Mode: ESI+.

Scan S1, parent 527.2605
>70%	527.2599 [precursor]
10-30%	333.2027 [C18H30NaO4+ loss of C10H10O4]
<10%	509.2494 [C28H38NaO7+ loss of H2O], 217.0467 [C10H10NaO4+], 315.1923 [C18H28NaO3+], 334.2061, 187.0753 [C12H11O2+], 510.2522, 205.0857 [C12H13O3+], 287.0883 [C14H16NaO5+], 149.0594, 316.1953
What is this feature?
Likely formula C28H40O8 ([M+Na]+, ion C28H40NaO8+). RT 5.0 min.

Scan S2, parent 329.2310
>70%	181.1219 [C11H17O2+ loss of C7H16O3], 121.1009 [C9H13+], 163.1113 [C11H15O+ loss of C7H18O4]
30-70%	81.0697 [C6H9+], 145.1009 [C11H13+ loss of C7H20O5], 135.1166 [C10H15+ loss of C8H18O5], 275.1999 [C18H27O2+ loss of 3 H2O], 119.0853 [C9H11+], 95.0853 [C7H11+]
10-30%	67.0542 [C5H7+], 93.0697 [C7H9+], 173.1320 [C13H17+ loss of C5H16O5], 107.0853 [C8H11+], 133.1010 [C10H13+ loss of C8H20O5], 99.0803 [C6H11O+], 79.0541 [C6H7+], 109.1010 [C8H13+], 147.1163 [C11H15+ loss of C7H18O5]
Best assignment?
Level 3: related to FA 18:1;O2, with +O -H2 (+13.9793 Da). So [M+H]+ of C18H32O5. The link is tentative. RT 5.1 min.

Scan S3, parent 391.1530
>70%	187.0749 [C12H11O2+]
30-70%	205.0854 [C12H13O3+ loss of C12H10O2], 217.0854 [C13H13O3+ loss of C11H10O2]
10-30%	315.1006 [C21H15O3+ loss of C3H8O2], 149.0230 [C8H5O3+], 355.1317 [C24H19O3+ loss of 2 H2O], 159.0800 [C11H11O+], 175.0749 [C11H11O2+]
<10%	340.1082, 188.0784, 337.1214 [C24H17O2+ loss of 3 H2O], 199.0750 [C13H11O2+ loss of C11H12O3], 300.0774, 373.1422 [C24H21O4+ loss of H2O], 206.0889, 316.1046, 351.1826, 147.0800
Annotation?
Composition C24H23O5+; not identified further. RT 5.1 min.

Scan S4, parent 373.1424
>70%	355.1319 [C24H19O3+ loss of H2O], 315.1007 [C21H15O3+ loss of C3H6O]
30-70%	340.1082 [C23H16O3+•], 373.1426 [precursor]
10-30%	337.1214 [C24H17O2+ loss of 2 H2O], 331.1871, 300.0773 [C20H12O3+•], 356.1352, 316.1046
<10%	322.0978, 353.1161, 325.0850 [C22H13O3+ loss of C2H8O], 323.1049, 332.1907, 301.0838, 341.1118, 338.1262, 371.1265
What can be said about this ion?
Composition C24H21O4+; not identified further. RT 5.2 min.

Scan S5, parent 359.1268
>70%	359.1266 [precursor]
30-70%	341.1160 [C23H17O3+ loss of H2O]
10-30%	344.1031 [C22H16O4+•], 331.1317 [C22H19O3+ loss of CO]
<10%	342.1211, 327.1002 [C22H15O3+ loss of CH4O], 211.0748 [C14H11O2+ loss of C9H8O2], 313.1213 [C22H17O2+ loss of CH2O2], 315.1005 [C21H15O3+ loss of C2H4O], 161.0592 [C10H9O2+ loss of C13H10O2], 316.1076, 345.1068, 326.0926, 357.1107, 329.1163 [C22H17O3+ loss of CH2O], 298.0972, 329.0794 [C21H13O4+ loss of C2H6], 343.0925
What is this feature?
Composition C23H19O4+; not identified further. RT 5.2 min.

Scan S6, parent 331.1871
>70%	331.1870 [precursor]
10-30%	109.1010 [C8H13+]
<10%	277.2159, 81.0697 [C6H9+], 67.0542 [C5H7+], 95.0853 [C7H11+], 151.1114 [C10H15O+ loss of C8H13NaO3], 99.0802 [C6H11O+], 313.2148, 135.1165 [C10H15+ loss of C8H13NaO4], 71.0854 [C5H11+], 83.0853 [C6H11+], 93.0697 [C7H9+], 107.0853 [C8H11+], 121.1009 [C9H13+], 110.1043, 161.1319 [C12H17+ loss of C6H11NaO4], 95.0490 [C6H7O+]
What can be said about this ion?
Composition C18H28NaO4+; not identified further. This ion alone may not settle the call. RT 5.2 min.

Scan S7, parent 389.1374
>70%	371.1266 [C24H19O4+ loss of H2O], 215.0697 [C13H11O3+ loss of C11H10O2], 173.0594 [C11H9O2+]
30-70%	353.1162 [C24H17O3+ loss of 2 H2O], 187.0750 [C12H11O2+], 174.0671 [C11H10O2+•], 328.1082 [C22H16O3+•]
10-30%	314.0926 [C21H14O3+•], 99.0439 [C5H7O2+], 329.1156 [C22H17O3+ loss of C2H4O2], 319.1089, 372.1303, 338.0927 [C23H14O3+•], 313.0851 [C21H13O3+ loss of C3H8O2], 145.0644 [C10H9O+], 197.0592 [C13H9O2+ loss of C11H12O3], 349.1435, 161.0594 [C10H9O2+]
Identity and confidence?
Composition C24H21O5+; not identified further. RT 5.2 min.

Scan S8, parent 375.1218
>70%	315.1005 [C21H15O3+ loss of C2H4O2]
30-70%	300.0771 [C20H12O3+•]
10-30%	301.0843, 316.1051, 375.1213 [precursor], 343.0952 [C22H15O4+ loss of CH4O]
<10%	287.1057 [C20H15O2+ loss of C3H4O3], 187.0750 [C12H11O2+ loss of C11H8O3], 298.0977, 299.1052, 357.1102
What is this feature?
Composition C23H19O5+; not identified further. RT 5.3 min.

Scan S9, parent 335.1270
>70%	149.0593 [C9H9O2+ loss of C12H10O2], 187.0749 [C12H11O2+ loss of C9H8O2]
<10%	159.0800 [C11H11O+ loss of C10H8O3], 150.0626, 188.0783
What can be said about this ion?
Composition C21H19O4+; not identified further. RT 5.3 min.

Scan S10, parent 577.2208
>70%	187.0750 [C12H11O2+]
10-30%	199.0750 [C13H11O2+], 315.1006 [C21H15O3+], 217.0855 [C13H13O3+], 205.0856 [C12H13O3+], 391.1531 [C24H23O5+ loss of C12H10O2], 159.0801 [C11H11O+]
<10%	355.1318 [C24H19O3+], 373.1422 [C24H21O4+], 188.0785, 385.1431, 327.1015, 559.2089, 175.0751, 337.1208
Which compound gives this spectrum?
C36H33O7+ fits the precursor and fragments; [M+H]+ of C36H32O7. Structure not assigned. RT 5.5 min.

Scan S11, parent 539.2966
>70%	539.2966 [precursor]
30-70%	247.0935 [C12H16NaO4+]
10-30%	205.0855 [C12H13O3+], 149.0594 [C9H9O2+], 187.0749 [C12H11O2+]
<10%	315.1920 [C18H28NaO3+], 521.2855 [C30H42NaO6+ loss of H2O], 135.0437 [C8H7O2+], 335.2182 [C18H32NaO4+], 316.1951, 263.1248 [C13H20NaO4+], 245.0785 [C12H14NaO4+], 203.0700 [C12H11O3+], 497.2874 [C28H42NaO6+ loss of C2H2O], 161.0593 [C10H9O2+], 333.2043, 498.2874, 147.0435 [C9H7O2+]
Which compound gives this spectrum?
Likely formula C30H44O7 ([M+Na]+, ion C30H44NaO7+). RT 5.6 min.

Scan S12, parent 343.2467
>70%	163.1113 [C11H15O+ loss of C8H20O4], 323.6771
30-70%	121.1009 [C9H13+], 145.1008 [C11H13+ loss of C8H22O5], 135.1166 [C10H15+], 109.1010 [C8H13+], 119.0853 [C9H11+]
10-30%	95.0489 [C6H7O+], 189.1633, 81.0697 [C6H9+], 123.0438 [C7H7O2+], 195.1375 [C12H19O2+ loss of C7H16O3], 133.1010 [C10H13+], 95.0853 [C7H11+], 155.0700 [C8H11O3+ loss of C11H24O2], 71.0855 [C5H11+], 99.0803 [C6H11O+], 93.0697 [C7H9+]
Annotation?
Likely formula C19H34O5 ([M+H]+, ion C19H35O5+). RT 5.8 min.

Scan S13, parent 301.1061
>70%	301.1064 [precursor]
30-70%	241.0853 [C15H13O3+ loss of C2H4O2]
10-30%	225.0905 [C15H13O2+ loss of C2H4O3], 187.0750 [C12H11O2+ loss of C5H6O3], 213.0907 [C14H13O2+ loss of C3H4O3], 242.0919, 201.0907 [C13H13O2+ loss of C4H4O3], 282.2696, 261.0754 [C14H13O5+ loss of C3H4], 197.0957 [C14H13O+ loss of C3H4O4]
<10%	259.0592 [C14H11O5+ loss of C3H6], 257.1167 [C16H17O3+ loss of CO2], 171.0803 [C12H11O+ loss of C5H6O4], 214.0976, 226.0947, 245.0806 [C14H13O4+ loss of C3H4O], 227.0699 [C14H11O3+ loss of C3H6O2], 177.0901
Which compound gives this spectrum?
Composition C17H17O5+; not identified further. RT 5.8 min.

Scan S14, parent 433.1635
>70%	267.1010 [C17H15O3+ loss of C9H10O3]
30-70%	229.0854 [C14H13O3+], 225.0904 [C15H13O2+], 175.0750 [C11H11O2+], 119.0853 [C9H11+], 187.0750 [C12H11O2+]
10-30%	243.1010 [C15H15O3+ loss of C11H10O3], 199.0750 [C13H11O2+], 415.1534 [C26H23O5+ loss of H2O], 149.0594 [C9H9O2+], 285.1113 [C17H17O4+ loss of C9H8O2], 135.0802 [C9H11O+], 205.0854 [C12H13O3+], 217.0854 [C13H13O3+], 215.1065 [C14H15O2+], 268.1047
<10%	151.0386 [C8H7O3+], 213.0907 [C14H13O2+]
What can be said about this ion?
Composition C26H25O6+; not identified further. RT 6.0 min.

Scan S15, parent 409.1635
>70%	187.0751 [C12H11O2+]
30-70%	145.0645 [C10H9O+], 205.0856 [C12H13O3+], 255.0673
10-30%	175.0751 [C11H11O2+], 203.0700 [C12H11O3+], 331.1345, 135.0438 [C8H7O2+], 237.0567, 159.0801 [C11H11O+], 278.0833, 367.1555, 391.3000
<10%	95.0854 [C7H11+], 107.0853 [C8H11+], 81.0697 [C6H9+], 84.0806, 256.0703
Which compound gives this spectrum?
Composition C24H25O6+; not identified further. RT 6.1 min.

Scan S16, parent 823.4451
>70%	85.0282 [C4H5O2+], 253.1946 [C19H25+]
30-70%	71.0491 [C4H7O+], 129.0544 [C6H9O3+], 127.0387 [C6H7O3+]
10-30%	157.1008 [C12H13+], 205.0701 [C8H13O6+], 745.4130 [C41H61O12+ loss of C2H6O3], 187.0597 [C8H11O5+], 95.0490 [C6H7O+], 109.0283 [C6H5O2+], 111.0439 [C6H7O2+], 103.0388 [C4H7O3+], 147.1166 [C11H15+], 109.1010 [C8H13+], 121.1009 [C9H13+], 169.0491 [C8H9O4+], 111.0803 [C7H11O+]
Identity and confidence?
Likely formula C43H66O15 ([M+H]+, ion C43H67O15+). RT 6.2 min.

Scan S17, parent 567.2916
>70%	567.2911 [precursor]
30-70%	347.2183 [C19H32NaO4+]
10-30%	549.2816 [C31H42NaO7+ loss of H2O], 243.0623 [C12H12NaO4+], 346.2103 [C19H31NaO4+•], 289.1404 [C15H22NaO4+]
<10%	167.0676 [C7H12NaO3+], 182.0909, 365.2289 [C19H34NaO5+], 153.0516 [C6H10NaO3+], 275.1247 [C14H20NaO4+], 348.2220, 123.0414 [C5H8NaO2+], 329.2077 [C19H30NaO3+], 550.2852, 227.1069 [C15H15O2+], 277.1395, 187.0749 [C12H11O2+]
Best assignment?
Likely formula C31H44O8 ([M+Na]+, ion C31H44NaO8+). RT 6.2 min.

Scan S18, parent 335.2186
>70%	335.2184 [precursor]
10-30%	153.0882 [C7H14NaO2+ loss of C11H18O2]
<10%	205.1195 [C11H18NaO2+ loss of C7H14O2], 257.0804, 206.1227, 294.0608, 187.0750, 151.0750 [C9H11O2+ loss of C9H21NaO2], 289.0552, 194.1145
Identity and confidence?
Likely formula C18H32O4 ([M+Na]+, ion C18H32NaO4+). RT 6.3 min.
Possible structures for C18H32O4 [M+Na]+ (probability): 11-heptanoyloxyundec-9-enoic acid, CCCCCCC(=O)OCC=CCCCCCCCC(=O)O (0.12); CCCCCCC(=O)OOC(=O)C1CC(C)CCC1C(C)C (0.04); Peniciginseng B, CCCCCC(O)C1CC=CC(CCCCCCC(=O)O)O1 (0.03); none of these (0.81)

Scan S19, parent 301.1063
>70%	301.1063 [precursor]
30-70%	241.0854 [C15H13O3+ loss of C2H4O2]
10-30%	225.0905 [C15H13O2+ loss of C2H4O3], 187.0751 [C12H11O2+ loss of C5H6O3], 242.0919, 213.0906 [C14H13O2+ loss of C3H4O3], 201.0906 [C13H13O2+ loss of C4H4O3]
<10%	197.0957 [C14H13O+ loss of C3H4O4], 257.1167 [C16H17O3+ loss of CO2], 261.0754 [C14H13O5+ loss of C3H4], 214.0977, 245.0803 [C14H13O4+ loss of C3H4O], 171.0802 [C12H11O+ loss of C5H6O4], 240.0984, 259.0597 [C14H11O5+ loss of C3H6], 226.0952, 227.0698 [C14H11O3+ loss of C3H6O2], 159.0800
Identity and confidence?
Composition C17H17O5+; not identified further. RT 6.5 min.

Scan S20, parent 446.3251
>70%	446.3255 [precursor]
30-70%	164.0702 [C9H10NO2+], 206.0808 [C11H12NO3+]
10-30%	176.0702 [C10H10NO2+], 147.0437 [C9H7O2+]
<10%	410.3051 [C27H40NO2+ loss of 2 H2O], 202.0858 [C12H12NO2+], 398.3043 [C26H40NO2+ loss of CH4O2], 265.2519 [C18H33O+ loss of C9H11NO3], 428.3178, 81.0697 [C6H9+], 190.0860 [C11H12NO2+], 93.0697 [C7H9+], 69.0699 [C5H9+], 95.0853 [C7H11+], 165.0738, 79.0541 [C6H7+], 207.0845
Identity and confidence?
Tentative composition C27H44NO4+. RT 6.7 min.

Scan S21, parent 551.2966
>70%	551.2974 [precursor], 167.0674 [C7H12NaO3+]
30-70%	348.2257, 277.1403 [C14H22NaO4+]
10-30%	153.0518 [C6H10NaO3+], 182.0909, 347.2182 [C19H32NaO4+], 123.0413 [C5H8NaO2+], 166.0596, 183.0412 [C10H8NaO2+], 151.0726 [C7H12NaO2+], 237.1092 [C11H18NaO4+], 224.1012
<10%	263.1248 [C13H20NaO4+], 149.0593 [C9H9O2+], 197.0780 [C8H14NaO4+], 380.2159, 109.0258 [C4H6NaO2+]
What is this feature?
Likely formula C31H44O7 ([M+Na]+, ion C31H44NaO7+). RT 6.7 min.

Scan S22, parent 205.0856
>70%	205.0855 [precursor]
30-70%	187.0750 [C12H11O2+ loss of H2O]
10-30%	145.0645 [C10H9O+ loss of C2H4O2], 149.0230 [C8H5O3+ loss of C4H8], 159.0801 [C11H11O+ loss of CH2O2], 147.0437 [C9H7O2+ loss of C3H6O]
<10%	135.0438 [C8H7O2+ loss of C4H6O], 131.0853, 188.0337, 161.0593 [C10H9O2+ loss of C2H4O], 107.0489, 163.0749 [C10H11O2+ loss of C2H2O], 119.0489, 169.0644 [C12H9O+ loss of 2 H2O], 133.0646, 188.0787, 144.0567, 141.0695
Identity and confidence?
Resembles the [M+H-H2O]+ spectrum of delta-CEHC (Cc1cc(O)cc2c1OC(C)(CCC(=O)O)CC2, m/z 233.1172); the precursor differs by -C2H4. Ion formula C12H13O3+. The formula is firmer than the structure. RT 7.0 min.

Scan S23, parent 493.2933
>70%	309.1841 [C21H25O2+ loss of C10H16O3], 69.0698 [C5H9+]
30-70%	187.0750 [C12H11O2+], 199.0749 [C13H11O2+], 211.0749 [C14H11O2+], 377.1737 [C24H25O4+ loss of C7H16O]
10-30%	85.0646 [C5H9O+], 225.0905 [C15H13O2+], 67.0542 [C5H7+], 443.2568 [C30H35O3+ loss of CH6O2], 263.1061 [C18H15O2+], 345.1475, 307.1686 [C21H23O2+ loss of C10H18O3], 452.2762, 361.2151 [C25H29O2+ loss of C6H12O3], 475.2838 [C31H39O4+ loss of H2O], 81.0697 [C6H9+], 217.0467
Annotation?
Tentative composition C31H41O5+. RT 7.0 min.

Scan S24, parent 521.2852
>70%	521.2863 [precursor]
10-30%	317.2078 [C18H30NaO3+]
<10%	227.0675 [C12H12NaO3+], 481.2919, 301.2134 [C18H30NaO2+], 245.0782 [C12H14NaO4+], 187.0753 [C12H11O2+], 184.0729 [C9H12O4+•], 335.2201 [C20H31O4+ loss of C10H11NaO2], 318.2112, 479.2700, 479.3181, 205.0855 [C12H13O3+], 299.1967 [C18H28NaO2+], 480.2773, 135.0803, 170.1535, 69.0698
What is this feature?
Likely formula C30H42O6 ([M+Na]+, ion C30H42NaO6+). RT 7.2 min.

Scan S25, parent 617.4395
>70%	307.2261 [C19H31O3+]
30-70%	137.0595 [C8H9O2+], 87.0439 [C4H7O2+], 165.1271 [C11H17O+]
10-30%	109.0646 [C7H9O+], 293.2106 [C18H29O3+], 275.2002 [C18H27O2+], 81.0697 [C6H9+], 308.2296, 59.0494 [C3H7O+]
<10%	95.0489 [C6H7O+], 57.0701 [C4H9+], 107.0853 [C8H11+], 599.4298 [C37H59O6+ loss of H2O], 95.0853 [C7H11+], 67.0542 [C5H7+], 93.0698 [C7H9+], 83.0853 [C6H11+]
Identity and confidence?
Likely formula C37H60O7 ([M+H]+, ion C37H61O7+). RT 7.3 min.

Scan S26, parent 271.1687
>70%	271.1689 [precursor]
10-30%	187.0750 [C12H11O2+ loss of C6H12], 145.0646 [C10H9O+ loss of C8H14O], 81.0698 [C6H9+ loss of C12H14O2], 159.0801 [C11H11O+ loss of C7H12O], 161.0594 [C10H9O2+ loss of C8H14]
<10%	67.0543 [C5H7+], 69.0699 [C5H9+], 135.0438 [C8H7O2+ loss of C10H16], 183.0802 [C13H11O+ loss of C5H12O], 169.0643 [C12H9O+ loss of C6H14O], 57.0701 [C4H9+], 133.0645 [C9H9O+ loss of C9H14O], 55.0545 [C4H7+], 131.0853 [C10H11+ loss of C8H12O2], 171.0799 [C12H11O+ loss of C6H12O], 173.0595 [C11H9O2+ loss of C7H14], 173.0954 [C12H13O+ loss of C6H10O]
Which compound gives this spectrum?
Composition C18H23O2+; not identified further. RT 7.4 min.

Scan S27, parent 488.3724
>70%	153.0907 [C9H13O2+]
30-70%	221.1168 [C13H17O3+], 443.3143 [C28H43O4+ loss of C2H7N]
10-30%	135.0802 [C9H11O+], 93.0697 [C7H9+], 147.1165 [C11H15+], 69.0699 [C5H9+], 447.2860, 207.1375 [C13H19O2+], 425.3041 [C28H41O3+ loss of C2H9NO]
<10%	203.1064 [C13H15O2+], 83.0853 [C6H11+], 277.2158 [C18H29O2+], 392.0656, 205.1580 [C14H21O+], 107.0854 [C8H11+], 444.3185, 189.1271 [C13H17O+]
What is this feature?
Likely formula C30H46O4 ([M+NH4]+, ion C30H50NO4+). RT 7.6 min.

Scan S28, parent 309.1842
>70%	309.1841 [precursor], 211.0749 [C14H11O2+ loss of C7H14]
30-70%	199.0749 [C13H11O2+ loss of C8H14], 225.0904 [C15H13O2+ loss of C6H12], 69.0698 [C5H9+], 212.0820 [C14H12O2+•]
10-30%	213.0904 [C14H13O2+ loss of C7H12], 239.1059 [C16H15O2+ loss of C5H10], 81.0697 [C6H9+], 95.0853 [C7H11+], 197.0593 [C13H9O2+ loss of C8H16], 93.0698 [C7H9+], 55.0545 [C4H7+], 83.0853 [C6H11+], 67.0542 [C5H7+]
<10%	121.1010 [C9H13+ loss of C12H12O2], 107.0853 [C8H11+], 179.1428 [C12H19O+ loss of C9H6O]
What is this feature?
Composition C21H25O2+; not identified further. RT 7.7 min.

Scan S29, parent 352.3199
>70%	335.2937 [C22H39O2+ loss of NH3], 95.0854 [C7H11+], 81.0697 [C6H9+]
30-70%	109.1010 [C8H13+], 67.0542 [C5H7+]
10-30%	69.0699 [C5H9+], 352.3206 [precursor], 123.1166 [C9H15+], 83.0854 [C6H11+], 137.0958 [C9H13O+], 121.1011 [C9H13+], 97.1010 [C7H13+], 137.1322 [C10H17+], 306.2786 [C20H36NO+ loss of C2H6O], 57.0701 [C4H9+], 317.2825 [C22H37O+ loss of H2O + NH3], 93.0698 [C7H9+], 135.1166 [C10H15+]
Best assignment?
Likely formula C22H38O2 ([M+NH4]+, ion C22H42NO2+). Likely class: Fatty Acyls. RT 7.7 min.

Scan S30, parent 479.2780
>70%	187.0750 [C12H11O2+]
30-70%	309.1841 [C21H25O2+ loss of C9H14O3], 479.2737 [precursor], 211.0749 [C14H11O2+]
10-30%	461.2670 [C30H37O4+ loss of H2O], 213.0905 [C14H13O2+], 443.2569 [C30H35O3+ loss of 2 H2O], 199.0750 [C13H11O2+], 225.0905 [C15H13O2+], 283.1685 [C19H23O2+ loss of C11H16O3], 137.0595 [C8H9O2+]
<10%	159.0802 [C11H11O+], 212.0819, 293.2104 [C18H29O3+ loss of C12H10O2], 139.0751 [C8H11O2+], 353.2075, 69.0698 [C5H9+], 333.1835 [C23H25O2+ loss of C7H14O3]
Best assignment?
Tentative composition C30H39O5+. RT 7.8 min.

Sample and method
Species: Alternaria
Instrument: Q Exactive
Run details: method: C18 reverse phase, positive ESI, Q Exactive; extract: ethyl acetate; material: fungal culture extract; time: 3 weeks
Study: Chemical and Genetic Fungal Diversity
